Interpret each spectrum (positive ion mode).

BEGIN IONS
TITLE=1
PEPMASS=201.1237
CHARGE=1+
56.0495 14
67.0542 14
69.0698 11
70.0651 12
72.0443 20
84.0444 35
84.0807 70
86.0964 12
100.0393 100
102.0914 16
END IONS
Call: Ion formula C9H17N2O3+; adduct and structure open. (p = 0.99). tR 3.1 min.
Chance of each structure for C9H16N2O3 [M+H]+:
- 1-[5-(hydroxyamino)pentyl]pyrrolidine-2,5-dione, O=C1CCC(=O)N1CCCCCNO 0.23
- not listed 0.77
Peak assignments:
- m/z 102.0914 C5H12NO+ (C4H5NO2 lost)
- m/z 100.0393 C4H6NO2+
- m/z 86.0964 C5H12N+
- m/z 84.0807 C5H10N+
- m/z 84.0444 C4H6NO+
- m/z 72.0443 C3H6NO+
- m/z 70.0651 C4H8N+
- m/z 69.0698 C5H9+
- m/z 67.0542 C5H7+
- m/z 56.0495 C3H6N+

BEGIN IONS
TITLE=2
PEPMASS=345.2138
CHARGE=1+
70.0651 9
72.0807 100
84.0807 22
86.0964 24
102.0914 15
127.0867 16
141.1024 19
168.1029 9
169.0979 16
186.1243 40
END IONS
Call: Likely formula C15H28N4O5 ([M+H]+, ion C15H29N4O5+). (p = 0.96). tR 3.2 min.
Chance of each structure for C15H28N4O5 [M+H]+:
- Asn-Val-Ile, CCC(C)C(NC(=O)C(NC(=O)C(N)CC(N)=O)C(C)C)C(=O)O 0.11
- Asn-Val-Leu, CC(C)CC(NC(=O)C(NC(=O)C(N)CC(N)=O)C(C)C)C(=O)O 0.05
- not listed 0.84
Peak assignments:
- m/z 186.1243 C8H16N3O2+
- m/z 169.0979 C8H13N2O2+
- m/z 168.1029 C9H14NO2+
- m/z 141.1024 C7H13N2O+
- m/z 127.0867 C6H11N2O+
- m/z 102.0914 C5H12NO+
- m/z 86.0964 C5H12N+
- m/z 84.0807 C5H10N+
- m/z 72.0807 C4H10N+
- m/z 70.0651 C4H8N+

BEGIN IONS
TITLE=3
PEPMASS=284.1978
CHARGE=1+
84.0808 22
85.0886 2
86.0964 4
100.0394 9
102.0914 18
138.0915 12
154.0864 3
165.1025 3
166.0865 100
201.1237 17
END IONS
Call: Ion formula C14H26N3O3+; adduct and structure open. Another ion of the same compound would help confirm this. (p = 0.94). tR 3.2 min.
Peak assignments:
- m/z 201.1237 C9H17N2O3+ (C5H9N lost)
- m/z 166.0865 C9H12NO2+
- m/z 138.0915 C8H12NO+
- m/z 102.0914 C5H12NO+
- m/z 100.0394 C4H6NO2+
- m/z 84.0808 C5H10N+

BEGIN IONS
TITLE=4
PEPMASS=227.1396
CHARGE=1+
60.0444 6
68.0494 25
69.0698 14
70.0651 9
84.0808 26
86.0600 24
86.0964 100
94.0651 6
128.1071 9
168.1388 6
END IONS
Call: Ion formula C11H19N2O3+; adduct and structure open. Class: Carboxylic acids and derivatives. (p = 1.00). tR 3.2 min.
Peak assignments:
- m/z 168.1388 C10H18NO+ (CHNO2 lost)
- m/z 128.1071 C7H14NO+ (C4H5NO2 lost)
- m/z 94.0651 C6H8N+
- m/z 86.0964 C5H12N+
- m/z 86.0600 C4H8NO+
- m/z 84.0808 C5H10N+
- m/z 70.0651 C4H8N+
- m/z 69.0698 C5H9+
- m/z 68.0494 C4H6N+
- m/z 60.0444 C2H6NO+

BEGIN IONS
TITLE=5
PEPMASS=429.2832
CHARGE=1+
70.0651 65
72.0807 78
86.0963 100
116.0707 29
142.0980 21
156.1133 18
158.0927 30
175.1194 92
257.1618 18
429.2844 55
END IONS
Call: Best ion formula, uncertain: C19H37N6O5+. (p = 0.61). tR 3.2 min.
Peak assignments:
- m/z 429.2844 C19H37N6O5+ precursor
- m/z 257.1618 C11H21N4O3+
- m/z 175.1194 C6H15N4O2+
- m/z 158.0927 C6H12N3O2+
- m/z 156.1133 C7H14N3O+
- m/z 142.0980 C6H12N3O+
- m/z 116.0707 C5H10NO2+
- m/z 86.0963 C5H12N+
- m/z 72.0807 C4H10N+
- m/z 70.0651 C4H8N+

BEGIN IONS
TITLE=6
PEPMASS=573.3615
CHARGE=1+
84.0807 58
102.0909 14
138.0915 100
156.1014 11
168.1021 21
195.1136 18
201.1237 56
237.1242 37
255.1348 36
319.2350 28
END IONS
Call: Likely formula C26H48N6O8 ([M+H]+, ion C26H49N6O8+). (p = 0.98). tR 3.2 min.
Peak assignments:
- m/z 319.2350 C14H31N4O4+
- m/z 237.1242 C12H17N2O3+
- m/z 201.1237 C9H17N2O3+
- m/z 195.1136 C10H15N2O2+
- m/z 168.1021 C9H14NO2+
- m/z 156.1014 C8H14NO2+
- m/z 138.0915 C8H12NO+
- m/z 102.0909 C5H12NO+
- m/z 84.0807 C5H10N+

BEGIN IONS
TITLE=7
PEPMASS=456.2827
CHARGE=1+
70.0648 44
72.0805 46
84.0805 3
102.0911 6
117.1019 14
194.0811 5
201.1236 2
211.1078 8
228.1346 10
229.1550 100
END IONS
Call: Ion formula C21H38N5O6+; adduct and structure open. (p = 1.00). tR 3.2 min.
Peak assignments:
- m/z 229.1550 C11H21N2O3+
- m/z 228.1346 C10H18N3O3+
- m/z 211.1078 C10H15N2O3+
- m/z 194.0811 C10H12NO3+
- m/z 117.1019 C5H13N2O+
- m/z 102.0911 C5H12NO+
- m/z 72.0805 C4H10N+
- m/z 70.0648 C4H8N+

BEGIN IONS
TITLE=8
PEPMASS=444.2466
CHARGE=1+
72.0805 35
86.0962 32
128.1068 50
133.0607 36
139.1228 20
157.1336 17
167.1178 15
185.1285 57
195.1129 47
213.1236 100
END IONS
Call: Likely formula C19H33N5O7 ([M+H]+, ion C19H34N5O7+). (p = 0.93). tR 3.2 min.
Peak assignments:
- m/z 213.1236 C10H17N2O3+
- m/z 195.1129 C10H15N2O2+
- m/z 185.1285 C9H17N2O2+
- m/z 167.1178 C9H15N2O+
- m/z 157.1336 C8H17N2O+
- m/z 139.1228 C8H15N2+
- m/z 133.0607 C4H9N2O3+
- m/z 128.1068 C7H14NO+
- m/z 86.0962 C5H12N+
- m/z 72.0805 C4H10N+

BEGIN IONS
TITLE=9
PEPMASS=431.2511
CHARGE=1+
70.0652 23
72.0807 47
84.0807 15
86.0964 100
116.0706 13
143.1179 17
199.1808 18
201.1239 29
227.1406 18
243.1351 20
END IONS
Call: Likely formula C19H34N4O7 ([M+H]+, ion C19H35N4O7+). (p = 0.94). tR 3.2 min.
Peak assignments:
- m/z 243.1351 C11H19N2O4+
- m/z 201.1239 C9H17N2O3+
- m/z 199.1808 C11H23N2O+
- m/z 143.1179 C7H15N2O+
- m/z 116.0706 C5H10NO2+
- m/z 86.0964 C5H12N+
- m/z 84.0807 C5H10N+
- m/z 72.0807 C4H10N+
- m/z 70.0652 C4H8N+

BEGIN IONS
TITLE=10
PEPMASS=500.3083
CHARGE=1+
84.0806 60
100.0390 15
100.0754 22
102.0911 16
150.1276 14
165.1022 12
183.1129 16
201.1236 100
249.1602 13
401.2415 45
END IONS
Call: Likely formula C23H41N5O7 ([M+H]+, ion C23H42N5O7+). Class: Macrolactams. (p = 0.81). tR 3.2 min.
Peak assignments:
- m/z 249.1602 C14H21N2O2+
- m/z 201.1236 C9H17N2O3+
- m/z 183.1129 C9H15N2O2+
- m/z 165.1022 C9H13N2O+
- m/z 150.1276 C10H16N+
- m/z 102.0911 C5H12NO+
- m/z 100.0754 C5H10NO+
- m/z 100.0390 C4H6NO2+
- m/z 84.0806 C5H10N+

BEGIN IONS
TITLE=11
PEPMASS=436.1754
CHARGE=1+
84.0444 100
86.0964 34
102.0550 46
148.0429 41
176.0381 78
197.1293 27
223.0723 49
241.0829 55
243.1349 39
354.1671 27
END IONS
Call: Likely formula C17H29N3O8S ([M+H]+, ion C17H30N3O8S+). (p = 0.99). tR 3.2 min.
Peak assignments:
- m/z 354.1671 C16H24N3O6+ (CH6O2S lost)
- m/z 243.1349 C11H19N2O4+
- m/z 241.0829 C10H13N2O5+
- m/z 223.0723 C10H11N2O4+
- m/z 197.1293 C10H17N2O2+
- m/z 176.0381 C6H10NO3S+
- m/z 148.0429 C5H10NO2S+
- m/z 102.0550 C4H8NO2+
- m/z 86.0964 C5H12N+
- m/z 84.0444 C4H6NO+

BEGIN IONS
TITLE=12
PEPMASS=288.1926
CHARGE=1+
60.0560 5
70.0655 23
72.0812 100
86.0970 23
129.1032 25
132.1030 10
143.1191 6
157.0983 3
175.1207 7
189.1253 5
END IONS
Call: Likely formula C13H25N3O4 ([M+H]+, ion C13H26N3O4+). (p = 0.97). tR 3.3 min.
Chance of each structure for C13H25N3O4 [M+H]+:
- Val-Gly-Ile, CCC(C)C(NC(=O)CNC(=O)C(N)C(C)C)C(=O)O 0.36
- Val-Gly-Leu, CC(C)CC(NC(=O)CNC(=O)C(N)C(C)C)C(=O)O 0.09
- not listed 0.55
Peak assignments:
- m/z 129.1032 C6H13N2O+
- m/z 86.0970 C5H12N+
- m/z 72.0812 C4H10N+
- m/z 70.0655 C4H8N+

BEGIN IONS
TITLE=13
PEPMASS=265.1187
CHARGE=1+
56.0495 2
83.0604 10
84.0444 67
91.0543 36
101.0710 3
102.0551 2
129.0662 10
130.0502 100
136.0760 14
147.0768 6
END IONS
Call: Level 2: Phenylacetylglutamine | C13H16N2O4 | [M+H]+ | N=C(O)CCC(N=C(O)Cc1ccccc1)C(=O)O. tR 3.3 min.
Peak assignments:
- m/z 147.0768 C5H11N2O3+
- m/z 136.0760 C8H10NO+
- m/z 130.0502 C5H8NO3+
- m/z 129.0662 C5H9N2O2+
- m/z 102.0551 C4H8NO2+
- m/z 101.0710 C4H9N2O+
- m/z 91.0543 C7H7+ benzyl/tropylium
- m/z 84.0444 C4H6NO+
- m/z 83.0604 C4H7N2+
- m/z 56.0495 C3H6N+

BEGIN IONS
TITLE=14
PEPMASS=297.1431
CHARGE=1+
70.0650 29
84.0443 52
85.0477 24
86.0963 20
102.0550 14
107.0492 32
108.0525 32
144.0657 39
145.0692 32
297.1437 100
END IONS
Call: Likely formula C12H22N2O5 ([M+Na]+, ion C12H22N2NaO5+). Another ion of the same compound would help confirm this. (p = 0.93). tR 3.3 min.
Peak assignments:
- m/z 297.1437 C12H22N2NaO5+ precursor
- m/z 144.0657 C6H10NO3+
- m/z 107.0492 C7H7O+
- m/z 102.0550 C4H8NO2+
- m/z 86.0963 C5H12N+
- m/z 84.0443 C4H6NO+
- m/z 70.0650 C4H8N+

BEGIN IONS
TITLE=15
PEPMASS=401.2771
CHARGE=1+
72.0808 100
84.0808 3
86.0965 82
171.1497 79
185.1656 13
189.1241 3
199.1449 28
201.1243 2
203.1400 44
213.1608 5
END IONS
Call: Likely formula C19H36N4O5 ([M+H]+, ion C19H37N4O5+). (p = 0.99). tR 3.3 min.
Chance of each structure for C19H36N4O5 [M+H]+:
- CCC(C)C(NC(=O)C(NC(=O)C(N)C(C)C)C(C)C)C(=O)NC(C)C(=O)O 0.13
- CCC(C)C(NC(=O)C(C)NC(=O)C(NC(=O)C(N)C(C)C)C(C)C)C(=O)O (in silico) 0.06
- CC(C)CC(NC(=O)C(C)NC(=O)C(NC(=O)C(N)C(C)C)C(C)C)C(=O)O (in silico) 0.05
- not listed 0.76
Peak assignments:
- m/z 213.1608 C11H21N2O2+
- m/z 203.1400 C9H19N2O3+
- m/z 199.1449 C10H19N2O2+
- m/z 185.1656 C10H21N2O+
- m/z 171.1497 C9H19N2O+
- m/z 86.0965 C5H12N+
- m/z 72.0808 C4H10N+

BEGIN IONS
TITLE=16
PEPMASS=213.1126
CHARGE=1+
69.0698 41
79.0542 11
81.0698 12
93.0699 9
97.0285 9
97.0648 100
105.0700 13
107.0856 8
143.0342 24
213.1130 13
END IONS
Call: Ion formula C11H17O4+; adduct and structure open. (p = 1.00). tR 3.3 min.
Peak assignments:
- m/z 213.1130 C11H17O4+ precursor
- m/z 143.0342 C6H7O4+ (C5H10 lost)
- m/z 107.0856 C8H11+
- m/z 105.0700 C8H9+
- m/z 97.0648 C6H9O+
- m/z 97.0285 C5H5O2+
- m/z 93.0699 C7H9+
- m/z 81.0698 C6H9+
- m/z 79.0542 C6H7+
- m/z 69.0698 C5H9+

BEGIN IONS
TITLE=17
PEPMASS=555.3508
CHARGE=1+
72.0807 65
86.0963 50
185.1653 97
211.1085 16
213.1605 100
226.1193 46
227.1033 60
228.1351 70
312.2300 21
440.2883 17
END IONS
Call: Likely formula C26H46N6O7 ([M+H]+, ion C26H47N6O7+). (p = 0.96). tR 3.3 min.
Peak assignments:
- m/z 228.1351 C10H18N3O3+
- m/z 226.1193 C10H16N3O3+
- m/z 213.1605 C11H21N2O2+
- m/z 211.1085 C10H15N2O3+
- m/z 185.1653 C10H21N2O+
- m/z 86.0963 C5H12N+
- m/z 72.0807 C4H10N+

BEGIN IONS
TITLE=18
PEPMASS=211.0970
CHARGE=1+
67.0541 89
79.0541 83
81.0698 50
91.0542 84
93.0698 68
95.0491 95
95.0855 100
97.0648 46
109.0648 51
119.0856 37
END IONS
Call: Ion formula C11H15O4+; adduct and structure open. (p = 0.99). tR 3.3 min.
Peak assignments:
- m/z 119.0856 C9H11+ (C2H4O4 lost)
- m/z 109.0648 C7H9O+
- m/z 97.0648 C6H9O+
- m/z 95.0855 C7H11+
- m/z 95.0491 C6H7O+
- m/z 93.0698 C7H9+
- m/z 91.0542 C7H7+
- m/z 81.0698 C6H9+
- m/z 79.0541 C6H7+
- m/z 67.0541 C5H7+

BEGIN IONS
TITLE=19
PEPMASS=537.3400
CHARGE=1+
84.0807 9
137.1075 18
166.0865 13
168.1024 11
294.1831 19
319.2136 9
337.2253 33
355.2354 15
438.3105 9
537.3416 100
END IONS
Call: Ion formula C26H45N6O6+; adduct and structure open. Another ion of the same compound would help confirm this. (p = 0.93). tR 3.3 min.
Peak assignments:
- m/z 537.3416 C26H45N6O6+ precursor
- m/z 337.2253 C19H31NO4+•
- m/z 319.2136 C17H27N4O2+
- m/z 168.1024 C9H14NO2+
- m/z 166.0865 C9H12NO2+
- m/z 137.1075 C8H13N2+
- m/z 84.0807 C5H10N+

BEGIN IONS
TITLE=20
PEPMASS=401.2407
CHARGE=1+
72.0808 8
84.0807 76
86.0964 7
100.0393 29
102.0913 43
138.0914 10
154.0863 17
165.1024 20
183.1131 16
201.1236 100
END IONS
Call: Formula C18H32N4O6, ion [M+H]+. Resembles Bisucaberin (O=C1CCC(=O)N(O)CCCCCNC(=O)CCC(=O)N(O)CCCCCN1) but not peak for peak; possibly an isomer. tR 3.3 min.
Peak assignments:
- m/z 201.1236 C9H17N2O3+
- m/z 183.1131 C9H15N2O2+
- m/z 165.1024 C9H13N2O+
- m/z 154.0863 C8H12NO2+
- m/z 138.0914 C8H12NO+
- m/z 102.0913 C5H12NO+
- m/z 100.0393 C4H6NO2+
- m/z 86.0964 C5H12N+
- m/z 84.0807 C5H10N+
- m/z 72.0808 C4H10N+

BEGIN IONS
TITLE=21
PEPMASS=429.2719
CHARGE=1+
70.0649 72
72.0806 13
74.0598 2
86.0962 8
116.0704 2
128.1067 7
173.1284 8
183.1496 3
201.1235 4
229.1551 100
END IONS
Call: Likely formula C20H36N4O6 ([M+H]+, ion C20H37N4O6+). (p = 0.98). tR 3.4 min.
Chance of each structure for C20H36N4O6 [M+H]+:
- CCC(C)C(NC(=O)C1CCCN1C(=O)C(NC(=O)C(N)C(C)O)C(C)C)C(=O)O (in silico) 0.09
- CC(C)CC(NC(=O)C1CCCN1C(=O)C(NC(=O)C(N)C(C)O)C(C)C)C(=O)O (in silico) 0.03
- not listed 0.88
Peak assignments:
- m/z 229.1551 C11H21N2O3+
- m/z 173.1284 C8H17N2O2+
- m/z 128.1067 C7H14NO+
- m/z 86.0962 C5H12N+
- m/z 72.0806 C4H10N+
- m/z 70.0649 C4H8N+

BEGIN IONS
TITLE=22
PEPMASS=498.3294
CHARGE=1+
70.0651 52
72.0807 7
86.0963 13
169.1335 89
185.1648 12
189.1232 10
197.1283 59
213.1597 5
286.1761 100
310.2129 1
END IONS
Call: Likely formula C24H43N5O6 ([M+H]+, ion C24H44N5O6+). (p = 0.96). tR 3.4 min.
Peak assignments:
- m/z 286.1761 C13H24N3O4+
- m/z 213.1597 C11H21N2O2+
- m/z 197.1283 C10H17N2O2+
- m/z 189.1232 C8H17N2O3+
- m/z 185.1648 C10H21N2O+
- m/z 169.1335 C9H17N2O+
- m/z 86.0963 C5H12N+
- m/z 72.0807 C4H10N+
- m/z 70.0651 C4H8N+

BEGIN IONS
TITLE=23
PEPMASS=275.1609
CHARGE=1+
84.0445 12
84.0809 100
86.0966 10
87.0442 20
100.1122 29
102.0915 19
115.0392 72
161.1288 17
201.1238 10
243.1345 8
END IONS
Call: Likely formula C12H22N2O5 ([M+H]+, ion C12H23N2O5+). (p = 0.98). tR 3.4 min.
Chance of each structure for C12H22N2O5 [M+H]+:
- COC(=O)CCC(=O)N(O)CCCCCNC(C)=O (in silico) 0.08
- COC(=O)CCC(=O)NCCCCCN(O)C(C)=O (in silico) 0.05
- not listed 0.87
Peak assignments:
- m/z 243.1345 C11H19N2O4+ (CH4O lost)
- m/z 201.1238 C9H17N2O3+ (C3H6O2 lost)
- m/z 161.1288 C7H17N2O2+
- m/z 115.0392 C5H7O3+
- m/z 102.0915 C5H12NO+
- m/z 100.1122 C6H14N+
- m/z 87.0442 C4H7O2+
- m/z 86.0966 C5H12N+
- m/z 84.0809 C5H10N+
- m/z 84.0445 C4H6NO+

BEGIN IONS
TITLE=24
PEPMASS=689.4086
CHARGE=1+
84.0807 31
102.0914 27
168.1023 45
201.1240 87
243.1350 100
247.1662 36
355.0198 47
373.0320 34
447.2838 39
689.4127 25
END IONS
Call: Likely formula C31H56N6O11 ([M+H]+, ion C31H57N6O11+). Class: Fatty Acyls. (p = 0.97). tR 3.4 min.
Peak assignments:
- m/z 689.4127 C31H57N6O11+ precursor
- m/z 201.1240 C9H17N2O3+
- m/z 168.1023 C9H14NO2+
- m/z 102.0914 C5H12NO+
- m/z 84.0807 C5H10N+

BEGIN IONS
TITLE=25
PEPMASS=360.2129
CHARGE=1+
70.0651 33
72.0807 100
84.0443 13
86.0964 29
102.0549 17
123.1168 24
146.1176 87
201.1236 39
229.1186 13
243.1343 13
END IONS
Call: Likely formula C16H29N3O6 ([M+H]+, ion C16H30N3O6+). (p = 0.91). tR 3.4 min.
Peak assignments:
- m/z 243.1343 C11H19N2O4+
- m/z 229.1186 C10H17N2O4+
- m/z 201.1236 C9H17N2O3+
- m/z 146.1176 C7H16NO2+
- m/z 123.1168 C9H15+
- m/z 102.0549 C4H8NO2+
- m/z 86.0964 C5H12N+
- m/z 84.0443 C4H6NO+
- m/z 72.0807 C4H10N+
- m/z 70.0651 C4H8N+

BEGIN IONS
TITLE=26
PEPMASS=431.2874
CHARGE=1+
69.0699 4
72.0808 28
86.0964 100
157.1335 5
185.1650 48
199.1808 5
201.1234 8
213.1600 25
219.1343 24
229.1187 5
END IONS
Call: Likely formula C20H38N4O6 ([M+H]+, ion C20H39N4O6+). (p = 0.98). tR 3.4 min.
Peak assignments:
- m/z 229.1187 C10H17N2O4+
- m/z 219.1343 C9H19N2O4+
- m/z 213.1600 C11H21N2O2+
- m/z 201.1234 C9H17N2O3+
- m/z 199.1808 C11H23N2O+
- m/z 185.1650 C10H21N2O+
- m/z 157.1335 C8H17N2O+
- m/z 86.0964 C5H12N+
- m/z 72.0808 C4H10N+

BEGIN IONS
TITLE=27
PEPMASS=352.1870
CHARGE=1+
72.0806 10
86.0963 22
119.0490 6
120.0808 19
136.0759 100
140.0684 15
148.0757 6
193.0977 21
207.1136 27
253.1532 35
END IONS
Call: Likely formula C17H25N3O5 ([M+H]+, ion C17H26N3O5+). (p = 0.95). tR 3.4 min.
Peak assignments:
- m/z 207.1136 C11H15N2O2+
- m/z 193.0977 C10H13N2O2+
- m/z 148.0757 C9H10NO+
- m/z 136.0759 C8H10NO+
- m/z 120.0808 C8H10N+
- m/z 119.0490 C8H7O+
- m/z 86.0963 C5H12N+
- m/z 72.0806 C4H10N+

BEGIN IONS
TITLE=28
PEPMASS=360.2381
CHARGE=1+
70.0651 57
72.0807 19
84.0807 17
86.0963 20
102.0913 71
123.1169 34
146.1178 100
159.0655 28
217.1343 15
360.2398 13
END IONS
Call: Likely formula C18H33NO6 ([M+H]+, ion C18H34NO6+). (p = 0.94). tR 3.4 min.
Chance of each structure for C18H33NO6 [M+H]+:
- COC(=O)CCC(=O)OC1CC(C)(C)N(OCC(C)(C)O)C(C)(C)C1 0.04
- CC(C)(O)CON1C(C)(C)CC(OC(=O)CCCC(=O)O)CC1(C)C 0.03
- CC1(C)CC(O)CC(C)(C)N1CCOCCOC(=O)CCCC(=O)O (in silico) 0.03
- not listed 0.90
Peak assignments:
- m/z 360.2398 C18H34NO6+ precursor
- m/z 159.0655 C7H11O4+
- m/z 146.1178 C7H16NO2+
- m/z 123.1169 C9H15+
- m/z 102.0913 C5H12NO+
- m/z 86.0963 C5H12N+
- m/z 84.0807 C5H10N+
- m/z 72.0807 C4H10N+
- m/z 70.0651 C4H8N+

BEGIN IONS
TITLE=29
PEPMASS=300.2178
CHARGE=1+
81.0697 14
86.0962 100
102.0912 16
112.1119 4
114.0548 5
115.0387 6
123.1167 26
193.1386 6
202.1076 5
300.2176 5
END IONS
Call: Ion formula C16H30NO4+; adduct and structure open. (p = 1.00). tR 3.4 min.
Peak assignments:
- m/z 300.2176 C16H30NO4+ precursor
- m/z 202.1076 C9H16NO4+ (C7H14 lost)
- m/z 123.1167 C9H15+
- m/z 115.0387 C5H7O3+
- m/z 114.0548 C5H8NO2+
- m/z 112.1119 C7H14N+
- m/z 102.0912 C5H12NO+
- m/z 86.0962 C5H12N+
- m/z 81.0697 C6H9+

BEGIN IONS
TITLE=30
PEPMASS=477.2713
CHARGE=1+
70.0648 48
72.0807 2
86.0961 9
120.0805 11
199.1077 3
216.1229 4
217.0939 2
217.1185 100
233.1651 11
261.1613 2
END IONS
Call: Ion formula C24H37N4O6+; adduct and structure open. Class: Polypeptides. (p = 1.00). tR 3.4 min.
Peak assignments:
- m/z 233.1651 C14H21N2O+
- m/z 217.1185 C9H17N2O4+
- m/z 120.0805 C8H10N+
- m/z 86.0961 C5H12N+
- m/z 70.0648 C4H8N+

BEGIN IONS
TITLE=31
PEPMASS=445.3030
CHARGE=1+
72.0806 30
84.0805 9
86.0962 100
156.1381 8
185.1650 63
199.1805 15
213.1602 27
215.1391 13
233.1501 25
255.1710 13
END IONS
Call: Likely formula C21H40N4O6 ([M+H]+, ion C21H41N4O6+). (p = 0.96). tR 3.4 min.
Peak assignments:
- m/z 255.1710 C13H23N2O3+
- m/z 233.1501 C10H21N2O4+
- m/z 215.1391 C10H19N2O3+
- m/z 213.1602 C11H21N2O2+
- m/z 199.1805 C11H23N2O+
- m/z 185.1650 C10H21N2O+
- m/z 156.1381 C9H18NO+
- m/z 86.0962 C5H12N+
- m/z 84.0805 C5H10N+
- m/z 72.0806 C4H10N+

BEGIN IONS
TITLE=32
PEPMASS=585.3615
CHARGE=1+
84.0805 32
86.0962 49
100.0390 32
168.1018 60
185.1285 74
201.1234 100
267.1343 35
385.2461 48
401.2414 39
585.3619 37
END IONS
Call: Likely formula C27H48N6O8 ([M+H]+, ion C27H49N6O8+). (p = 0.97). tR 3.4 min.
Chance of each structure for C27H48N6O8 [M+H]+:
- dehydroxynocardamine, O=C1CCC(O)=NCCCCCN=C(O)CCC(O)=NCCCCCN(O)C(=O)CCC(O)=NCCCCCN1O 0.30
- O=C1CCC(=O)NCCCCCN(O)C(=O)CCC(=O)NCCCCCNC(=O)CCC(=O)N(O)CCCCCN1 (in silico) 0.09
- not listed 0.61
Peak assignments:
- m/z 585.3619 C27H49N6O8+ precursor
- m/z 201.1234 C9H17N2O3+
- m/z 185.1285 C9H17N2O2+
- m/z 168.1018 C9H14NO2+
- m/z 100.0390 C4H6NO2+
- m/z 86.0962 C5H12N+
- m/z 84.0805 C5H10N+

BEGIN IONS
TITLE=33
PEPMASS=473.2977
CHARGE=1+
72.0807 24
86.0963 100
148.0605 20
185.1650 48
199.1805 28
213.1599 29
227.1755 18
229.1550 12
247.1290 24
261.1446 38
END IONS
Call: Likely formula C22H40N4O7 ([M+H]+, ion C22H41N4O7+). (p = 0.98). tR 3.5 min.
Peak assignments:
- m/z 261.1446 C11H21N2O5+
- m/z 247.1290 C10H19N2O5+
- m/z 229.1550 C11H21N2O3+
- m/z 227.1755 C12H23N2O2+
- m/z 213.1599 C11H21N2O2+
- m/z 199.1805 C11H23N2O+
- m/z 185.1650 C10H21N2O+
- m/z 148.0605 C5H10NO4+
- m/z 86.0963 C5H12N+
- m/z 72.0807 C4H10N+

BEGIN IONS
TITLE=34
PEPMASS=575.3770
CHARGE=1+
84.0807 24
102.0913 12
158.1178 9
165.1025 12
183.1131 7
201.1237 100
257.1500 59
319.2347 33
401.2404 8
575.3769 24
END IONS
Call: Level 3: related to the [M+H]+ ion of deferoxamine, CC(=O)N(O)CCCCCNC(=O)CCC(=O)N(O)CCCCCNC(=O)CCC(=O)N(O)CCCCCN, with +CH2 (+14.0157 Da). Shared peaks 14, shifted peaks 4. Ion C26H51N6O8+, neutral C26H50N6O8. Likely change: one more CH2 (methylated form or homolog). The link is tentative. tR 3.5 min.
Peak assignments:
- m/z 575.3769 C26H51N6O8+ precursor
- m/z 401.2404 C18H33N4O6+
- m/z 319.2347 C14H31N4O4+
- m/z 201.1237 C9H17N2O3+
- m/z 183.1131 C9H15N2O2+
- m/z 165.1025 C9H13N2O+
- m/z 158.1178 C8H16NO2+
- m/z 102.0913 C5H12NO+

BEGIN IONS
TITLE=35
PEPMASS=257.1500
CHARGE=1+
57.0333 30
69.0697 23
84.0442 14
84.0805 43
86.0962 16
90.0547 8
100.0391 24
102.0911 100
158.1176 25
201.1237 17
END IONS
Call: Ion formula C12H21N2O4+; adduct and structure open. (p = 0.93) Possibly an in-source product of scan 34. tR 3.5 min.
Peak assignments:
- m/z 201.1237 C9H17N2O3+ (C3H4O lost)
- m/z 158.1176 C8H16NO2+ (C4H5NO2 lost)
- m/z 102.0911 C5H12NO+
- m/z 100.0391 C4H6NO2+
- m/z 90.0547 C3H8NO2+
- m/z 86.0962 C5H12N+
- m/z 84.0805 C5H10N+
- m/z 84.0442 C4H6NO+
- m/z 69.0697 C5H9+
- m/z 57.0333 C3H5O+

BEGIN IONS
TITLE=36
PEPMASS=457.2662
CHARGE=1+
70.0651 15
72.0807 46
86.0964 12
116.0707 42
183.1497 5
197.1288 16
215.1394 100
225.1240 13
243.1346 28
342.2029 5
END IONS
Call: Likely formula C21H36N4O7 ([M+H]+, ion C21H37N4O7+). (p = 0.90). tR 3.5 min.
Chance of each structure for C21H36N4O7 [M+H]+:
- CCC(C)C(NC(=O)C(N)CCC(=O)O)C(=O)NC(C(=O)N1CCCC1C(=O)O)C(C)C (in silico) 0.08
- CC(C)CC(NC(=O)C(N)CCC(=O)O)C(=O)NC(C(=O)N1CCCC1C(=O)O)C(C)C (in silico) 0.06
- not listed 0.86
Peak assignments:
- m/z 342.2029 C16H28N3O5+
- m/z 243.1346 C11H19N2O4+
- m/z 225.1240 C11H17N2O3+
- m/z 215.1394 C10H19N2O3+
- m/z 197.1288 C10H17N2O2+
- m/z 183.1497 C10H19N2O+
- m/z 116.0707 C5H10NO2+
- m/z 86.0964 C5H12N+
- m/z 72.0807 C4H10N+
- m/z 70.0651 C4H8N+

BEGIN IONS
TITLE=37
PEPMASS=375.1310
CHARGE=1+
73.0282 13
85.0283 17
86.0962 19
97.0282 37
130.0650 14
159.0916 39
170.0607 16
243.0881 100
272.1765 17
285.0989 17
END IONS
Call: Likely formula C17H18N4O6 ([M+H]+, ion C17H19N4O6+). (p = 0.97). tR 3.5 min.
Peak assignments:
- m/z 285.0989 C14H13N4O3+ (C3H6O3 lost)
- m/z 243.0881 C12H11N4O2+
- m/z 170.0607 C11H8NO+
- m/z 159.0916 C10H11N2+
- m/z 130.0650 C9H8N+
- m/z 97.0282 C5H5O2+
- m/z 86.0962 C5H12N+
- m/z 85.0283 C4H5O2+
- m/z 73.0282 C3H5O2+

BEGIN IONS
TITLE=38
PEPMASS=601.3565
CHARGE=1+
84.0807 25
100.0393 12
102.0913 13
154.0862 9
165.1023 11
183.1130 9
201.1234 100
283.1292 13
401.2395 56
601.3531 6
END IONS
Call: C27H48N6O9, seen as [M+H]+. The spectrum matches deferrioxamine E, O=C1CCC(=O)N(O)CCCCCNC(=O)CCC(=O)N(O)CCCCCNC(=O)CCC(=O)N(O)CCCCCN1 (MSI level 2). tR 3.5 min.
Peak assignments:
- m/z 601.3531 C27H49N6O9+ precursor
- m/z 401.2395 C18H33N4O6+
- m/z 201.1234 C9H17N2O3+
- m/z 183.1130 C9H15N2O2+
- m/z 165.1023 C9H13N2O+
- m/z 154.0862 C8H12NO2+
- m/z 102.0913 C5H12NO+
- m/z 100.0393 C4H6NO2+
- m/z 84.0807 C5H10N+

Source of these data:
Species: Streptomyces coelicolor
Instrument: Orbitrap ID-X
Method: Orbitrap ID-X LC-MS/MS
Extract: butanol
Study: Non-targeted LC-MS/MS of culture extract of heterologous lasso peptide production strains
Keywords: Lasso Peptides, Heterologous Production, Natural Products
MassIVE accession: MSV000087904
